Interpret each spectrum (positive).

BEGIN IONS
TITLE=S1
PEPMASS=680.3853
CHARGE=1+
101.0598 31 C5H9O2+
111.0441 70 C6H7O2+
129.0546 72
147.0652 40 C6H11O4+
155.0704 42 C8H11O3+
173.0810 100 C8H13O4+
183.1017 30 C10H15O3+
201.1122 89 C10H17O4+
373.1860 48 C18H29O8+
573.2911 31
END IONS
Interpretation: Ion C32H58NO14+, likely [M+NH4]+ of C32H54O14; structure open. Estimated probability 0.96. Eluted at 9.4 min.

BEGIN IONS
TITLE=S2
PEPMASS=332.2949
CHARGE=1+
83.0857 4 C6H11+
100.1121 68 C6H14N+
114.1279 4
163.1118 4 C11H15O+
219.1746 10 C15H23O+
233.1902 100 C16H25O+ (C6H13N lost)
314.2841 3
332.2950 62 C22H38NO+ (precursor)
END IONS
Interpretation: Ion C22H38NO+, likely [M+H]+ of C22H37NO; structure open. Estimated probability 0.88. Eluted at 9.4 min.

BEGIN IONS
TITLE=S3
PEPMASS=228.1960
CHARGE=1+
81.0701 41 C6H9+
83.0857 36 C6H11+
95.0856 100 C7H11+
97.1013 29 C7H13+
109.1013 66 C8H13+
119.0856 21 C9H11+
133.1013 24 C10H13+ (C3H13NO2 lost)
147.1169 15 C11H15+ (C2H11NO2 lost)
175.1483 77 C13H19+ (2 H2O + NH3 lost)
193.1588 33 C13H21O+ (H2O + NH3 lost)
END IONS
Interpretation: Composition C13H26NO2+; not identified further. Likely class: Fatty Acyls. Estimated probability 1.00. Eluted at 9.4 min.

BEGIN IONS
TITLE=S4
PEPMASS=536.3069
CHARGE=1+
83.0493 5 C5H7O+
101.0598 100 C5H9O2+
111.0441 44 C6H7O2+
129.0547 40
147.0653 17 C6H11O4+
183.1017 16 C10H15O3+
201.1123 40 C10H17O4+
229.1073 11 C11H17O5+
247.1179 35 C11H19O6+
301.1648 28 C15H25O6+
END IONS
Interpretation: Ion C25H46NO11+, likely [M+NH4]+ of C25H42O11; structure open. Estimated probability 0.91. Eluted at 9.4 min.

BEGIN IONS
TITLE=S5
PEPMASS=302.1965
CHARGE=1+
99.0441 4 C5H7O2+
121.1012 2
127.0390 7 C6H7O3+
137.0962 3
141.0546 3
155.1068 7 C9H15O2+
165.0911 5 C10H13O2+
183.1017 41 C10H15O3+
211.0967 2
229.1073 100 C11H17O5+ (C4H11N lost)
END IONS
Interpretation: Ion C15H28NO5+, likely [M+NH4]+ of C15H24O5; structure open. Estimated probability 0.95. Eluted at 9.4 min.

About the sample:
Source given for the study: environmental samples
Instrument: Q Exactive
Study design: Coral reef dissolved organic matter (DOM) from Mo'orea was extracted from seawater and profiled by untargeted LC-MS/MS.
Setting: coral reef, Mo'orea
Method: Q Exactive LC-MS/MS, PPL extract
Material: seawater DOM (PPL extract)
Dataset: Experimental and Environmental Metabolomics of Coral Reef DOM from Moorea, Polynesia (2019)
